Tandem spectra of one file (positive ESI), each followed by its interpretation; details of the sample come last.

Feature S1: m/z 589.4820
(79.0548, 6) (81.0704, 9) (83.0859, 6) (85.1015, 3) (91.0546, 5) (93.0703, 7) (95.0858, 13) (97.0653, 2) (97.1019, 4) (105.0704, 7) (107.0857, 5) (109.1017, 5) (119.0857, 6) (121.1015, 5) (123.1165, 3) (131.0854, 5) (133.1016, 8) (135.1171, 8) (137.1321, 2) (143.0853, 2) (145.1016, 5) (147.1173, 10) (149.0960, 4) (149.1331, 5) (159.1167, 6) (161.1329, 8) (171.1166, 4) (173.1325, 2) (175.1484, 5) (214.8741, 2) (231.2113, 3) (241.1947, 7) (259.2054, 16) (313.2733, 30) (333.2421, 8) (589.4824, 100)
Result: Likely formula C37H64O5 ([M+H]+, ion C37H65O5+). Class: Glycerolipids. Estimated probability 0.90. Retention 711 s.
Fragment ions: 589.4824 = C37H65O5+ (precursor); 333.2421 = C21H33O3+; 313.2733 = C19H37O3+; 259.2054 = C18H27O+; 241.1947 = C18H25+; 231.2113 = C17H27+; 175.1484 = C13H19+; 173.1325 = C13H17+; 171.1166 = C13H15+; 161.1329 = C12H17+; 159.1167 = C12H15+; 149.1331 = C11H17+; 149.0960 = C10H13O+; 147.1173 = C11H15+; 145.1016 = C11H13+; 143.0853 = C11H11+; 137.1321 = C10H17+; 135.1171 = C10H15+; 133.1016 = C10H13+; 131.0854 = C10H11+; 123.1165 = C9H15+; 119.0857 = C9H11+; 109.1017 = C8H13+; 107.0857 = C8H11+; 105.0704 = C8H9+; 97.1019 = C7H13+; 97.0653 = C6H9O+; 95.0858 = C7H11+; 93.0703 = C7H9+; 91.0546 = C7H7+; 85.1015 = C6H13+; 83.0859 = C6H11+; 81.0704 = C6H9+; 79.0548 = C6H7+

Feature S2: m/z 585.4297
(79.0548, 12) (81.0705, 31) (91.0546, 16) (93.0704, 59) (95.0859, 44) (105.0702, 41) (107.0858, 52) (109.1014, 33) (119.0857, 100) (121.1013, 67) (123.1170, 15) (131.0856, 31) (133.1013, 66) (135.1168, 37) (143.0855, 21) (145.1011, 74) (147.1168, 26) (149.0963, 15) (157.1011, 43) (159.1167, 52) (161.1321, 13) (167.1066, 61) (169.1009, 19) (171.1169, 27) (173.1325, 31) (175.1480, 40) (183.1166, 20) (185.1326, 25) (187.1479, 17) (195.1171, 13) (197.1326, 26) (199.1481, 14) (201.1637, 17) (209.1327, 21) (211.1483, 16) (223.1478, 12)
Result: C40H56O3, [M+H]+: Antheraxanthin or an isomer (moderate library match). CC(C=CC=C(C)C=CC1=C(C)CC(O)CC1(C)C)=CC=CC=C(C)C=CC=C(C)C=CC12OC1(C)CC(O)CC2(C)C. Class: Lipids and lipid-like molecules > Prenol lipids. Retention 713 s.
Fragment ions: 223.1478 = C17H19+; 211.1483 = C16H19+; 209.1327 = C16H17+; 201.1637 = C15H21+; 199.1481 = C15H19+; 197.1326 = C15H17+; 195.1171 = C15H15+; 187.1479 = C14H19+; 185.1326 = C14H17+; 183.1166 = C14H15+; 175.1480 = C13H19+; 173.1325 = C13H17+; 171.1169 = C13H15+; 169.1009 = C13H13+; 161.1321 = C12H17+; 159.1167 = C12H15+; 157.1011 = C12H13+; 147.1168 = C11H15+; 145.1011 = C11H13+; 143.0855 = C11H11+; 135.1168 = C10H15+; 133.1013 = C10H13+; 131.0856 = C10H11+; 119.0857 = C9H11+; 109.1014 = C8H13+; 107.0858 = C8H11+; 105.0702 = C8H9+; 95.0859 = C7H11+; 93.0704 = C7H9+

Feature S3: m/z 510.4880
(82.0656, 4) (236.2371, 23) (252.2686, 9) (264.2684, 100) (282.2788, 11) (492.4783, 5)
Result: Fragments are those of a ceramide. Mass fits Cer 18:1;O2/14:0, C32H63NO3, as [M+H]+. Retention 715 s.
Fragment ions: 492.4783 = C32H62NO2+ (loss of H2O); 282.2788 = C18H36NO+; 264.2684 = C18H34N+; 252.2686 = C17H34N+; 236.2371 = C16H30N+; 82.0656 = C5H8N+

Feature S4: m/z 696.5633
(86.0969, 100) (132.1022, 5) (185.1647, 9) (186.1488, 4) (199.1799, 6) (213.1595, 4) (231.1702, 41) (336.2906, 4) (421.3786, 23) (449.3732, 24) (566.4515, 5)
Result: Likely formula C38H70N4O6 ([M+NH4]+, ion C38H74N5O6+). Estimated probability 0.91. Retention 715 s.
Fragment ions: 421.3786 = C26H49N2O2+; 336.2906 = C21H38NO2+; 231.1702 = C11H23N2O3+; 213.1595 = C11H21N2O2+; 199.1799 = C11H23N2O+; 186.1488 = C10H20NO2+; 185.1647 = C10H21N2O+; 132.1022 = C6H14NO2+; 86.0969 = C5H12N+

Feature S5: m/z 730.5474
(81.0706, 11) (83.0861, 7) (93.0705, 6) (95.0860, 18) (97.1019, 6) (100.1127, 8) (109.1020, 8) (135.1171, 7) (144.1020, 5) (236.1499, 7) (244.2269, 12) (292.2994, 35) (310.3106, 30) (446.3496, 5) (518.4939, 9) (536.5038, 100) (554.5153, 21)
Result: Likely formula C40H75NO10 ([M+H]+, ion C40H76NO10+). Class: Sphingolipids. Estimated probability 0.96. Retention 718 s.
Possible structures for C40H75NO10 [M+H]+ (probability): 45% CCCCCCC=CCCCCCCCCCC(O)C(COC1OC(C(=O)O)C(O)C(O)C1O)NC(=O)C(O)CCCCCCCCCCCC; 55% something else
Fragment ions: 554.5153 = C34H68NO4+ (loss of C6H8O6); 536.5038 = C34H66NO3+ (loss of C6H10O7); 518.4939 = C34H64NO2+; 446.3496 = C24H48NO6+; 310.3106 = C20H40NO+; 292.2994 = C20H38N+; 244.2269 = C14H30NO2+; 236.1499 = C10H22NO5+; 144.1020 = C7H14NO2+; 135.1171 = C10H15+; 109.1020 = C8H13+; 100.1127 = C6H14N+; 97.1019 = C7H13+; 95.0860 = C7H11+; 93.0705 = C7H9+; 83.0861 = C6H11+; 81.0706 = C6H9+

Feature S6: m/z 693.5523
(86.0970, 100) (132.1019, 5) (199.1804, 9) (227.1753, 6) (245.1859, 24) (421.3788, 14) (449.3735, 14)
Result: Likely formula C39H72N4O6 ([M+H]+, ion C39H73N4O6+). Class: Peptidomimetics. Estimated probability 0.94. Retention 724 s.
Fragment ions: 449.3735 = C27H49N2O3+; 421.3788 = C26H49N2O2+; 245.1859 = C12H25N2O3+; 227.1753 = C12H23N2O2+; 199.1804 = C11H23N2O+; 132.1019 = C6H14NO2+; 86.0970 = C5H12N+

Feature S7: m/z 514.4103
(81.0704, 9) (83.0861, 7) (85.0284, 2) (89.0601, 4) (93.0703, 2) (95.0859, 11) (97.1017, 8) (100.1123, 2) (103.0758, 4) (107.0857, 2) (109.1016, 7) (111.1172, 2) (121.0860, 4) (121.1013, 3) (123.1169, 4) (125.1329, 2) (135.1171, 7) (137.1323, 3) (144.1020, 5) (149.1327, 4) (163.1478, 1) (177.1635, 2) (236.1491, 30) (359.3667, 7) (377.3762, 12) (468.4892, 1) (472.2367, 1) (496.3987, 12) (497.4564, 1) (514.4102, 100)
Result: LDGTS 19:1, C29H55NO6, [M+H]+; lyso-DGTS or lyso-DGTA betaine lipid by its class-specific fragments. Retention 728 s.
Fragment ions: 514.4102 = C29H56NO6+ (precursor); 496.3987 = C29H54NO5+ (loss of H2O); 359.3667 = C26H47+ (loss of C3H9NO6); 236.1491 = C10H22NO5+; 177.1635 = C13H21+; 163.1478 = C12H19+; 149.1327 = C11H17+; 144.1020 = C7H14NO2+; 137.1323 = C10H17+; 135.1171 = C10H15+; 125.1329 = C9H17+; 123.1169 = C9H15+; 111.1172 = C8H15+; 109.1016 = C8H13+; 107.0857 = C8H11+; 103.0758 = C5H11O2+; 100.1123 = C6H14N+; 97.1017 = C7H13+; 95.0859 = C7H11+; 93.0703 = C7H9+; 85.0284 = C4H5O2+; 83.0861 = C6H11+; 81.0704 = C6H9+

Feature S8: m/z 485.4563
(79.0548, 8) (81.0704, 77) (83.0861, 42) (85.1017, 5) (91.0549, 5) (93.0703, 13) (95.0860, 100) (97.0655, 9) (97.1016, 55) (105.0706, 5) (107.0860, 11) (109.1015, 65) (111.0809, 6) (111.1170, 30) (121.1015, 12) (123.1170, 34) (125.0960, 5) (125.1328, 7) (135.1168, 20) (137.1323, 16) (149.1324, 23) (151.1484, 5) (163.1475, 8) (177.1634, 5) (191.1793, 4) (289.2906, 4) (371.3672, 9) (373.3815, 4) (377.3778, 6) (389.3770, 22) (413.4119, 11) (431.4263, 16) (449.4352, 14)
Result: Likely formula C30H60O4 ([M+H]+, ion C30H61O4+). Estimated probability 0.92. Retention 729 s.
Possible structures for C30H60O4 [M+H]+ (probability): 20% 2-[1,2,2-tris(2-hydroxyethyl)cyclodocosyl]ethanol, OCCC1(CCO)CCCCCCCCCCCCCCCCCCCCC1(CCO)CCO; 4% CC(O)CC(O)CCCCCCCCCCCCCCCCCCCCCCCCCC(=O)O (in silico); 76% something else
Fragment ions: 449.4352 = C30H57O2+ (loss of 2 H2O); 431.4263 = C30H55O+ (loss of 3 H2O); 371.3672 = C27H47+ (loss of C3H14O4); 191.1793 = C14H23+; 177.1634 = C13H21+; 163.1475 = C12H19+; 151.1484 = C11H19+; 149.1324 = C11H17+; 137.1323 = C10H17+; 135.1168 = C10H15+; 125.1328 = C9H17+; 125.0960 = C8H13O+; 123.1170 = C9H15+; 111.1170 = C8H15+; 111.0809 = C7H11O+; 109.1015 = C8H13+; 107.0860 = C8H11+; 105.0706 = C8H9+; 97.1016 = C7H13+; 97.0655 = C6H9O+; 95.0860 = C7H11+; 93.0703 = C7H9+; 91.0549 = C7H7+; 85.1017 = C6H13+; 83.0861 = C6H11+; 81.0704 = C6H9+; 79.0548 = C6H7+

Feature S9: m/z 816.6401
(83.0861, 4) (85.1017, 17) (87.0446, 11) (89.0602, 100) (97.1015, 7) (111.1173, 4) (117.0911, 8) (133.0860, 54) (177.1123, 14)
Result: Likely formula C42H86O13 ([M+NH4]+, ion C42H90NO13+). Class: Organooxygen compounds. Estimated probability 0.97. Retention 736 s.
Possible structures for C42H86O13 [M+NH4]+ (probability): 30% CCCCCCCCCCCCCCCCCCOCCOCCOCCOCCOCCOCCOCCOCCOCCOCCOCCOCCO; 70% something else
Fragment ions: 177.1123 = C8H17O4+; 133.0860 = C6H13O3+; 117.0911 = C6H13O2+; 111.1173 = C8H15+; 97.1015 = C7H13+; 89.0602 = C4H9O2+; 87.0446 = C4H7O2+; 85.1017 = C6H13+; 83.0861 = C6H11+

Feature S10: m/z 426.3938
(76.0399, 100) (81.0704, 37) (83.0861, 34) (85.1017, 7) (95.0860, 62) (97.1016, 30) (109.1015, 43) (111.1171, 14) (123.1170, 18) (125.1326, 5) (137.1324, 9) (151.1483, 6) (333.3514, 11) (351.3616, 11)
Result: Likely formula C26H51NO3 ([M+H]+, ion C26H52NO3+). Estimated probability 0.98. Retention 738 s.
Fragment ions: 351.3616 = C24H47O+ (loss of C2H5NO2); 333.3514 = C24H45+ (loss of C2H7NO3); 151.1483 = C11H19+; 137.1324 = C10H17+; 125.1326 = C9H17+; 123.1170 = C9H15+; 111.1171 = C8H15+; 109.1015 = C8H13+; 97.1016 = C7H13+; 95.0860 = C7H11+; 85.1017 = C6H13+; 83.0861 = C6H11+; 81.0704 = C6H9+; 76.0399 = C2H6NO2+

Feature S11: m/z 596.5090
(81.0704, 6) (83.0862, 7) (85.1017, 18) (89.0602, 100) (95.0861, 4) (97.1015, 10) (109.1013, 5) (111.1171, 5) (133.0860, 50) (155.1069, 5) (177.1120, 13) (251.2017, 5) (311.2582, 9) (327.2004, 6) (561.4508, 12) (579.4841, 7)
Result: Likely formula C32H66O8 ([M+NH4]+, ion C32H70NO8+). Estimated probability 0.90. Retention 741 s.
Possible structures for C32H66O8 [M+NH4]+ (probability): 47% CCCCCCCCCCCCCCCCCCOCCOCCOCCOCCOCCOCCOCCO; 53% something else
Fragment ions: 579.4841 = C32H67O8+ (loss of NH3); 311.2582 = C19H35O3+; 251.2017 = C16H27O2+; 155.1069 = C9H15O2+; 111.1171 = C8H15+; 109.1013 = C8H13+; 97.1015 = C7H13+; 95.0861 = C7H11+; 85.1017 = C6H13+; 83.0862 = C6H11+; 81.0704 = C6H9+

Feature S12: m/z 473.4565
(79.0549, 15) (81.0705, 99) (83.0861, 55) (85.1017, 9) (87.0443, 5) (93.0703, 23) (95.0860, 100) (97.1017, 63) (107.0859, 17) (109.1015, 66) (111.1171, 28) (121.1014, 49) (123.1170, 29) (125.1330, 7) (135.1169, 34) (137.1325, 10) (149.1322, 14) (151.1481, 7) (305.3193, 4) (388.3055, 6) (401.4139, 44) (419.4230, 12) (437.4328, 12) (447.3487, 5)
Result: Likely formula C29H60O4 ([M+H]+, ion C29H61O4+). Class: Fatty Acyls. Estimated probability 0.99. Retention 747 s.
Fragment ions: 401.4139 = C29H53+ (loss of H8O4); 151.1481 = C11H19+; 149.1322 = C11H17+; 137.1325 = C10H17+; 135.1169 = C10H15+; 125.1330 = C9H17+; 123.1170 = C9H15+; 111.1171 = C8H15+; 109.1015 = C8H13+; 107.0859 = C8H11+; 97.1017 = C7H13+; 95.0860 = C7H11+; 93.0703 = C7H9+; 87.0443 = C4H7O2+; 85.1017 = C6H13+; 83.0861 = C6H11+; 81.0705 = C6H9+; 79.0549 = C6H7+

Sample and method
Source given for the study: environmental samples
Acquired on: Q Exactive
Preparation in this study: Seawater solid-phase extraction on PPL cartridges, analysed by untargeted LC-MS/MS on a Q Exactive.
This injection: extract: PPL solid-phase extraction; material: coastal sea water DOM
Dataset: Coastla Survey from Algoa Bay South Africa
